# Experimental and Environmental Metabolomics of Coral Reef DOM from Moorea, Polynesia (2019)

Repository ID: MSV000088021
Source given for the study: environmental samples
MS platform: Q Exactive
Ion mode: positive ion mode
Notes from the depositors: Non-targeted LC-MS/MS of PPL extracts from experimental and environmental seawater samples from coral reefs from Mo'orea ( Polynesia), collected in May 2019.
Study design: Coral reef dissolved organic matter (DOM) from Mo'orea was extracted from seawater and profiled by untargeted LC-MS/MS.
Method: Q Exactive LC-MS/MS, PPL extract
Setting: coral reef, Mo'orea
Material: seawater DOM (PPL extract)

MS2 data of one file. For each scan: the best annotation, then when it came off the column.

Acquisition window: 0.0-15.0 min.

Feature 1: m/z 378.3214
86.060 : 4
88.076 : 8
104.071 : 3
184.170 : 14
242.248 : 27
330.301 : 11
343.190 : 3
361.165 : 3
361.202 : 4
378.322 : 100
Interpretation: The ion is C20H44NO5+. (p = 0.98). Eluted at 8.7 min.
Fragment ions: 86.060 C4H8NO+; 88.076 C4H10NO+; 104.071 C4H10NO2+; 184.170 C11H22NO+; 242.248 C15H32NO+; 330.301 C19H40NO3+ (CH4O2 lost); 378.322 C20H44NO5+ (precursor)

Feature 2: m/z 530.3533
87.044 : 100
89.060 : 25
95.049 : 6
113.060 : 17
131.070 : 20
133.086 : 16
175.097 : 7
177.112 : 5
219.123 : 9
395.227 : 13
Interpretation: Ion C24H52NO11+, likely [M+NH4]+ of C24H48O11; structure open. (p = 0.96). Eluted at 6.3 min.
Fragment ions: 87.044 C4H7O2+; 89.060 C4H9O2+; 95.049 C6H7O+; 113.060 C6H9O2+; 131.070 C6H11O3+; 133.086 C6H13O3+; 175.097 C8H15O4+; 177.112 C8H17O4+; 219.123 C10H19O5+

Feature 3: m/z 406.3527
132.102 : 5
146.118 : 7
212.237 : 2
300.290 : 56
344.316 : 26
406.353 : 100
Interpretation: The ion is C22H48NO5+. (p = 0.99). Eluted at 8.7 min.
Fragment ions: 132.102 C6H14NO2+; 146.118 C7H16NO2+; 212.237 C14H30N+; 300.290 C18H38NO2+; 344.316 C20H42NO3+ (C2H6O2 lost); 406.353 C22H48NO5+ (precursor)

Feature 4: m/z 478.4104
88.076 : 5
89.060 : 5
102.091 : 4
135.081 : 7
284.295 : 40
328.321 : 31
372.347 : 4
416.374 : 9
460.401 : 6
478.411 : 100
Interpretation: Ion formula probably C26H56NO6+. (p = 0.82). Eluted at 9.6 min.
Fragment ions: 88.076 C4H10NO+; 102.091 C5H12NO+; 135.081 C9H11O+; 284.295 C18H38NO+; 328.321 C20H42NO2+; 372.347 C22H46NO3+; 416.374 C24H50NO4+ (C2H6O2 lost); 460.401 C26H54NO5+ (H2O lost); 478.411 C26H56NO6+ (precursor)

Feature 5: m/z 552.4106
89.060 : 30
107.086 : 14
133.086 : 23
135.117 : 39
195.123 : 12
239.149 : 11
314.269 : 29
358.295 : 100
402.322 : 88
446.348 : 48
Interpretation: Ion C28H58NO9+, likely [M+H]+ of C28H57NO9; structure open. (p = 0.79). Eluted at 9.8 min.
Fragment ions: 89.060 C4H9O2+; 107.086 C8H11+; 133.086 C6H13O3+; 135.117 C10H15+; 195.123 C8H19O5+; 239.149 C10H23O6+; 314.269 C18H36NO3+; 358.295 C20H40NO4+; 402.322 C22H44NO5+; 446.348 C24H48NO6+

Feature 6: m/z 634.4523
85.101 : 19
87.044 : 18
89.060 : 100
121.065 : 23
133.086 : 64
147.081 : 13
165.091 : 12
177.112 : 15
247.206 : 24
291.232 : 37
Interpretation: The ion is C33H64NO10+. (p = 1.00). Eluted at 10.8 min.
Fragment ions: 85.101 C6H13+; 87.044 C4H7O2+; 89.060 C4H9O2+; 121.065 C8H9O+; 133.086 C6H13O3+; 147.081 C10H11O+; 165.091 C10H13O2+; 177.112 C8H17O4+; 247.206 C17H27O+; 291.232 C19H31O2+

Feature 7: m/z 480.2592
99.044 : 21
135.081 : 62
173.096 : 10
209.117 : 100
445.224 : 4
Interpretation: Ion C25H38NO8+, likely [M+NH4]+ of C25H34O8; structure open. Likely class: Benzene and substituted derivatives. (p = 0.99). Eluted at 8.5 min.
Fragment ions: 99.044 C5H7O2+; 135.081 C9H11O+; 173.096 C12H13O+; 209.117 C12H17O3+

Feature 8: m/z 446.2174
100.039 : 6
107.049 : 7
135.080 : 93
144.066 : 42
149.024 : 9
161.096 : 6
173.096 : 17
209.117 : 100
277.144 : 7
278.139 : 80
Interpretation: The ion is C24H32NO7+. Likely class: Benzene and substituted derivatives. (p = 0.98). Eluted at 7.2 min.
Fragment ions: 100.039 C4H6NO2+; 107.049 C7H7O+; 135.080 C9H11O+; 144.066 C6H10NO3+; 149.024 C8H5O3+; 161.096 C11H13O+; 173.096 C12H13O+; 209.117 C12H17O3+; 277.144 C16H21O4+; 278.139 C15H20NO4+

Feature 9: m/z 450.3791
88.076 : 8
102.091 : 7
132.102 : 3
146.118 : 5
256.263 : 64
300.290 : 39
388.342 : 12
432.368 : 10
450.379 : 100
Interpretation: The ion is C24H52NO6+. (p = 0.98). Eluted at 8.8 min.
Fragment ions: 88.076 C4H10NO+; 102.091 C5H12NO+; 132.102 C6H14NO2+; 146.118 C7H16NO2+; 256.263 C16H34NO+; 300.290 C18H38NO2+; 388.342 C22H46NO4+ (C2H6O2 lost); 432.368 C24H50NO5+ (H2O lost); 450.379 C24H52NO6+ (precursor)

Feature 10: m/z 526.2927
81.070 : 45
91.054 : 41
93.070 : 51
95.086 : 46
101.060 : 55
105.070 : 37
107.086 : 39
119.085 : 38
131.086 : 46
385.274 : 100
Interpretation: [M+H]+ of LPE 22:6, C27H44NO7P (rule-based lipid annotation). The chain is known only by its carbons and double bonds. Eluted at 10.1 min.
Fragment ions: 81.070 C6H9+; 91.054 C7H7+; 93.070 C7H9+; 95.086 C7H11+; 101.060 C5H9O2+; 105.070 C8H9+; 107.086 C8H11+; 119.085 C9H11+; 131.086 C10H11+; 385.274 C25H37O3+

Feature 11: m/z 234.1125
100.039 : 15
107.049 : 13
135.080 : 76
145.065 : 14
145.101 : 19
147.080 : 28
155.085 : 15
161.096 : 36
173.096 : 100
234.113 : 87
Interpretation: The ion is C13H16NO3+. (p = 1.00). Eluted at 8.2 min.
Fragment ions: 100.039 C4H6NO2+; 107.049 C7H7O+; 135.080 C9H11O+ (C4H5NO2 lost); 145.065 C10H9O+ (C3H7NO2 lost); 145.101 C11H13+ (C2H3NO3 lost); 147.080 C10H11O+ (C3H5NO2 lost); 155.085 C12H11+ (CH5NO3 lost); 161.096 C11H13O+ (C2H3NO2 lost); 173.096 C12H13O+ (CH3NO2 lost); 234.113 C13H16NO3+ (precursor)

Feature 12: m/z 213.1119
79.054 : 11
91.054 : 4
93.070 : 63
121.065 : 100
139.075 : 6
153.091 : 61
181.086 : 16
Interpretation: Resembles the [M+H-H2O]+ spectrum of Genipin (COC(=O)C1=COC(O)C2C(CO)=CCC12, m/z 209.0808); the precursor differs by +H4. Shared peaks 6, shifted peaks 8. Ion formula C11H17O4+. Probably four more hydrogens; the site is not known. Treat the relationship as a lead only. Eluted at 8.0 min.
Fragment ions: 79.054 C6H7+; 91.054 C7H7+; 93.070 C7H9+; 121.065 C8H9O+ (C3H8O3 lost); 153.091 C9H13O2+ (C2H4O2 lost); 181.086 C10H13O3+ (CH4O lost)

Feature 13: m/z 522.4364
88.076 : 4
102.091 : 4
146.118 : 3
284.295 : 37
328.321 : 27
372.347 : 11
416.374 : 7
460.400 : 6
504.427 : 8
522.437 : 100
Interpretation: Ion formula probably C28H60NO7+. (p = 0.54). Eluted at 9.6 min.
Chance of each structure for C28H59NO7 [M+H]+: 9% CCCCCCCCCCCCCCN(CCOCCOCCO)CCOCCOCCOCCO (in silico); 4% CCCCCCCCCCCCCCN(CCOCCO)CCOCCOCCOCCOCCO (in silico); 87% other
Fragment ions: 88.076 C4H10NO+; 102.091 C5H12NO+; 146.118 C7H16NO2+; 284.295 C18H38NO+; 328.321 C20H42NO2+; 372.347 C22H46NO3+; 416.374 C24H50NO4+; 460.400 C26H54NO5+ (C2H6O2 lost); 504.427 C28H58NO6+ (H2O lost); 522.437 C28H60NO7+ (precursor)

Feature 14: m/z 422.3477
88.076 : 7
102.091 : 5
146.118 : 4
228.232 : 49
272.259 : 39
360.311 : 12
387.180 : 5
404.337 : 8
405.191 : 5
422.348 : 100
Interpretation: Ion formula probably C22H48NO6+. (p = 0.75). Eluted at 7.5 min.
Fragment ions: 88.076 C4H10NO+; 102.091 C5H12NO+; 146.118 C7H16NO2+; 228.232 C14H30NO+; 272.259 C16H34NO2+; 360.311 C20H42NO4+ (C2H6O2 lost); 404.337 C22H46NO5+ (H2O lost); 422.348 C22H48NO6+ (precursor)

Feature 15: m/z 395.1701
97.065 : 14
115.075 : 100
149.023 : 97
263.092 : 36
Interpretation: Ion C20H27O8+, likely [M+H]+ of C20H26O8; structure open. (p = 0.93). Eluted at 9.2 min.
Chance of each structure for C20H26O8 [M+H]+: 11% 6-[2-(5-carboxypentoxycarbonyl)benzoyl]oxyhexanoic acid, O=C(O)CCCCCOC(=O)c1ccccc1C(=O)OCCCCCC(=O)O; 8% CC1(C)OCC(COC(=O)c2ccccc2C(=O)OCC2COC(C)(C)O2)O1; 81% other
Fragment ions: 97.065 C6H9O+; 115.075 C6H11O2+; 149.023 C8H5O3+; 263.092 C14H15O5+

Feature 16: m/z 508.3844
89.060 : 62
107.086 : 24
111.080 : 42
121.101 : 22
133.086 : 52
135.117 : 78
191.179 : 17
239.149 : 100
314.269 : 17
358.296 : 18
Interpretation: Ion formula probably C26H54NO8+. (p = 0.78). Eluted at 9.9 min.
Fragment ions: 89.060 C4H9O2+; 107.086 C8H11+; 111.080 C7H11O+; 121.101 C9H13+; 133.086 C6H13O3+; 135.117 C10H15+; 191.179 C14H23+; 239.149 C10H23O6+; 314.269 C18H36NO3+; 358.296 C20H40NO4+

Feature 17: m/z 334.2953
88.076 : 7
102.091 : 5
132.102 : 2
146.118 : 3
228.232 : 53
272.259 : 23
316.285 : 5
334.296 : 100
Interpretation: The ion is C18H40NO4+. (p = 0.97). Eluted at 7.3 min.
Fragment ions: 88.076 C4H10NO+; 102.091 C5H12NO+; 132.102 C6H14NO2+; 146.118 C7H16NO2+; 228.232 C14H30NO+; 272.259 C16H34NO2+ (C2H6O2 lost); 316.285 C18H38NO3+ (H2O lost); 334.296 C18H40NO4+ (precursor)

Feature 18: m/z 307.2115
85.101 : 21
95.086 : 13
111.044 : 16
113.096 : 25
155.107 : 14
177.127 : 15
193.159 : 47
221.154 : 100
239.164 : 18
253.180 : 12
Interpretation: The ion is C15H31O6+. This ion alone may not settle the call. (p = 0.94). Eluted at 6.1 min.
Fragment ions: 85.101 C6H13+; 95.086 C7H11+; 111.044 C6H7O2+; 113.096 C7H13O+; 155.107 C9H15O2+; 177.127 C12H17O+; 193.159 C13H21O+; 221.154 C14H21O2+ (CH10O4 lost); 239.164 C14H23O3+ (CH8O3 lost); 253.180 C15H25O3+ (3 H2O lost)

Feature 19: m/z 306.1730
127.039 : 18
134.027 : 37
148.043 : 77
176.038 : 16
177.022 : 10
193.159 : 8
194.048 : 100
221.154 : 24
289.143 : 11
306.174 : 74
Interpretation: C14H28NO4S+ fits the precursor and fragments; [M+H]+ of C14H27NO4S. Structure not assigned. Eluted at 7.4 min.
Fragment ions: 127.039 C6H7O3+; 134.027 C4H8NO2S+; 148.043 C5H10NO2S+; 176.038 C6H10NO3S+; 177.022 C6H9O4S+; 193.159 C13H21O+; 194.048 C6H12NO4S+; 221.154 C14H21O2+ (H7NO2S lost); 306.174 C14H28NO4S+ (precursor)

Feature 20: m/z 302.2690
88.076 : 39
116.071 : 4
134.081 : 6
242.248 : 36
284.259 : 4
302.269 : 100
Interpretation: The ion is C17H36NO3+. Likely class: Carboxylic acids and derivatives. (p = 1.00). Eluted at 9.1 min.
Fragment ions: 88.076 C4H10NO+; 116.071 C5H10NO2+; 134.081 C5H12NO3+; 242.248 C15H32NO+ (C2H4O2 lost); 284.259 C17H34NO2+ (H2O lost); 302.269 C17H36NO3+ (precursor)

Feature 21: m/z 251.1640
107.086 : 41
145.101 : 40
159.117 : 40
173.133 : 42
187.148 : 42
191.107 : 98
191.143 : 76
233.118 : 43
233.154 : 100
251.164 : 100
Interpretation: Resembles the [M+H-H2O]+ spectrum of artemisinin (CC1CCC2C(C)C(=O)OC3OC4(C)CCC1C32OO4, m/z 265.1434); the precursor differs by +H2 -O. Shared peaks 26, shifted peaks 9. That gives C15H23O3+. Likely change: a carbonyl reduced to CH2. The scaffold is a hypothesis. Eluted at 8.0 min.
Fragment ions: 107.086 C8H11+; 145.101 C11H13+; 159.117 C12H15+ (C3H8O3 lost); 173.133 C13H17+ (C2H6O3 lost); 187.148 C14H19+ (CH2O2 + H2O lost); 191.107 C12H15O2+ (C3H8O lost); 191.143 C13H19O+ (C2H4O2 lost); 233.154 C15H21O2+ (H2O lost); 251.164 C15H23O3+ (precursor)

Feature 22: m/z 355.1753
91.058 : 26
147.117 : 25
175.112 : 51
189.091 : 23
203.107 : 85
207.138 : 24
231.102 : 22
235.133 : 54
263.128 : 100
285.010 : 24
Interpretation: Ion C18H27O7+, likely [M+H]+ of C18H26O7; structure open. (p = 0.95). Eluted at 9.7 min.
Fragment ions: 147.117 C11H15+; 175.112 C12H15O+; 189.091 C12H13O2+; 203.107 C13H15O2+; 207.138 C13H19O2+; 235.133 C14H19O3+; 263.128 C15H19O4+ (C3H8O3 lost)

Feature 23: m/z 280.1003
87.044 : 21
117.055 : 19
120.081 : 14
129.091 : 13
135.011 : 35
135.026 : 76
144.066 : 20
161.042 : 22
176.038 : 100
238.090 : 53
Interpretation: Ion C14H18NO3S+, likely [M+H]+ of C14H17NO3S; structure open. Likely class: Carboxylic acids and derivatives. (p = 0.96). Eluted at 7.5 min.
Fragment ions: 87.044 C4H7O2+; 117.055 C5H9O3+; 120.081 C8H10N+; 129.091 C7H13O2+; 135.011 C4H7O3S+; 135.026 C8H7S+; 144.066 C6H10NO3+; 161.042 C10H9S+; 176.038 C6H10NO3S+; 238.090 C12H16NO2S+ (C2H2O lost)

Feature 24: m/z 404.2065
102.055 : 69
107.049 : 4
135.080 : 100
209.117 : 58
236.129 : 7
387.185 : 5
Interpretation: Ion C22H30NO6+, likely [M+H]+ of C22H29NO6; structure open. Likely class: Benzene and substituted derivatives. (p = 0.92). Eluted at 6.7 min.
Fragment ions: 102.055 C4H8NO2+; 107.049 C7H7O+; 135.080 C9H11O+; 209.117 C12H17O3+; 236.129 C13H18NO3+

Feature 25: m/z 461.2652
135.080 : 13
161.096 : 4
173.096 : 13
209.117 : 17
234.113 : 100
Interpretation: Ion C25H37N2O6+, likely [M+NH4]+ of C25H33NO6; structure open. Likely class: Benzene and substituted derivatives. (p = 0.93). Eluted at 9.5 min.
Chance of each structure for C25H33NO6 [M+NH4]+: 20% CC(C)OCC(O)COc1ccc(C(C)(C)c2ccc(OCC3CNC(=O)O3)cc2)cc1 (in silico); 80% other
Fragment ions: 135.080 C9H11O+; 161.096 C11H13O+; 173.096 C12H13O+; 209.117 C12H17O3+; 234.113 C13H16NO3+

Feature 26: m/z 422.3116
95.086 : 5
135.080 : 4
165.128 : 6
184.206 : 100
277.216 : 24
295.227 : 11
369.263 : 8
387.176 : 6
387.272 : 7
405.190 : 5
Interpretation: The ion is C21H44NO7+. (p = 1.00). Eluted at 7.8 min.
Fragment ions: 95.086 C7H11+; 135.080 C9H11O+; 165.128 C11H17O+; 184.206 C12H26N+; 277.216 C18H29O2+; 295.227 C18H31O3+; 369.263 C21H37O5+ (2 H2O + NH3 lost)

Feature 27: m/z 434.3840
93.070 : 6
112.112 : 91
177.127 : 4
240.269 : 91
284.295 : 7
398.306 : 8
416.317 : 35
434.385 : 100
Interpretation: Ion C24H52NO5+, likely [M+H]+ of C24H51NO5; structure open. (p = 0.93). Eluted at 9.7 min.
Chance of each structure for C24H51NO5 [M+H]+: 17% CCCCCCCCCCCCCCNCCOCCOCCOCCOCCO (in silico); 83% other
Fragment ions: 93.070 C7H9+; 112.112 C7H14N+; 177.127 C12H17O+; 240.269 C16H34N+; 284.295 C18H38NO+; 434.385 C24H52NO5+ (precursor)

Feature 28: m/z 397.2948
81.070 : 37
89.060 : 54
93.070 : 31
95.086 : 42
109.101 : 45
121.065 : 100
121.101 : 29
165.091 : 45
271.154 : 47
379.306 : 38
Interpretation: The ion is C23H41O5+. This ion alone may not settle the call. (p = 0.90). Eluted at 10.8 min.
Fragment ions: 81.070 C6H9+; 93.070 C7H9+; 95.086 C7H11+; 109.101 C8H13+; 121.065 C8H9O+; 121.101 C9H13+; 165.091 C10H13O2+; 271.154 C14H23O5+

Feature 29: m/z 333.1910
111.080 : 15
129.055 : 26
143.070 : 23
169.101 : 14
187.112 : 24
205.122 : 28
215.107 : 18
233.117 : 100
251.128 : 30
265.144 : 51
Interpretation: Ion C16H29O7+, likely [M+H]+ of C16H28O7; structure open. (p = 0.99). Eluted at 6.1 min.
Fragment ions: 111.080 C7H11O+; 129.055 C6H9O3+; 143.070 C7H11O3+; 169.101 C13H13+; 187.112 C13H15O+; 205.122 C13H17O2+; 215.107 C14H15O2+; 233.117 C14H17O3+; 251.128 C14H19O4+ (C2H10O3 lost); 265.144 C15H21O4+ (CH8O3 lost)

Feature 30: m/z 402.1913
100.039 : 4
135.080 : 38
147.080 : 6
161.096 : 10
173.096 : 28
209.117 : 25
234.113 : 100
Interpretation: The ion is C22H28NO6+. Likely class: Benzene and substituted derivatives. (p = 0.98). Eluted at 7.4 min.
Fragment ions: 100.039 C4H6NO2+; 135.080 C9H11O+; 147.080 C10H11O+; 161.096 C11H13O+; 173.096 C12H13O+; 209.117 C12H17O3+; 234.113 C13H16NO3+

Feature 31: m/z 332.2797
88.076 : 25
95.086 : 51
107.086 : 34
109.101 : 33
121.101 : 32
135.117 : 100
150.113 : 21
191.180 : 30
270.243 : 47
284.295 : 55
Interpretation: Ion formula probably C18H38NO4+. (p = 0.89). Eluted at 9.8 min.
Fragment ions: 95.086 C7H11+; 107.086 C8H11+; 109.101 C8H13+; 121.101 C9H13+; 135.117 C10H15+; 150.113 C6H16NO3+; 270.243 C16H32NO2+ (C2H6O2 lost)

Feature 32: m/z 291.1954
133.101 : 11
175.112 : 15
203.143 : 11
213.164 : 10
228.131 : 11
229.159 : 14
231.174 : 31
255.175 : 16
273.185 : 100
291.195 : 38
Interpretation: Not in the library, but it fragments like androstanedione (CC12CCC3C(CCC4CC(=O)CCC43C)C1CCC2=O) offset by +1.9793 = +O -CH2. (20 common, 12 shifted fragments) So [M+H]+ of C18H26O3. The link is tentative. Eluted at 9.2 min.
Fragment ions: 133.101 C10H13+; 175.112 C12H15O+; 203.143 C14H19O+ (C4H8O2 lost); 213.164 C16H21+ (C2H6O3 lost); 229.159 C16H21O+ (C2H6O2 lost); 231.174 C16H23O+ (C2H4O2 lost); 255.175 C18H23O+ (2 H2O lost); 273.185 C18H25O2+ (H2O lost); 291.195 C18H27O3+ (precursor)

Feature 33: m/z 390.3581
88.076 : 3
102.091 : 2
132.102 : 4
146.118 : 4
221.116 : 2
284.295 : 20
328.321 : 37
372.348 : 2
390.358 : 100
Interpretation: Ion formula probably C22H48NO4+. (p = 0.60). Eluted at 9.6 min.
Fragment ions: 88.076 C4H10NO+; 102.091 C5H12NO+; 132.102 C6H14NO2+; 146.118 C7H16NO2+; 284.295 C18H38NO+; 328.321 C20H42NO2+ (C2H6O2 lost); 372.348 C22H46NO3+ (H2O lost); 390.358 C22H48NO4+ (precursor)

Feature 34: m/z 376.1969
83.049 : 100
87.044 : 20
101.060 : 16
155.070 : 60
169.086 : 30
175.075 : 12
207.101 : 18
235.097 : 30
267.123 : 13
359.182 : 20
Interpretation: Ion C17H30NO8+, likely [M+NH4]+ of C17H26O8; structure open. Likely class: Carboxylic acids and derivatives. (p = 0.95). Eluted at 9.2 min.
Fragment ions: 83.049 C5H7O+; 87.044 C4H7O2+; 101.060 C5H9O2+; 155.070 C8H11O3+; 169.086 C9H13O3+; 175.075 C11H11O2+; 267.123 C14H19O5+

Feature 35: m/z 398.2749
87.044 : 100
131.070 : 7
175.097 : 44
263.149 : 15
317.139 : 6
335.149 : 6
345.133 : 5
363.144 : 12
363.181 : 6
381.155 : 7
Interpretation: Ion C18H40NO8+, likely [M+NH4]+ of C18H36O8; structure open. (p = 0.98). Eluted at 5.9 min.
Fragment ions: 87.044 C4H7O2+; 131.070 C6H11O3+; 175.097 C8H15O4+

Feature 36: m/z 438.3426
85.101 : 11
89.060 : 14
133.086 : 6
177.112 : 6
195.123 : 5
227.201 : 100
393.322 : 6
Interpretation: Ion C22H48NO7+, likely [M+NH4]+ of C22H44O7; structure open. (p = 0.98). Eluted at 10.7 min.
Fragment ions: 85.101 C6H13+; 89.060 C4H9O2+; 133.086 C6H13O3+; 177.112 C8H17O4+; 195.123 C8H19O5+; 227.201 C14H27O2+; 393.322 C21H45O6+ (CH3NO lost)
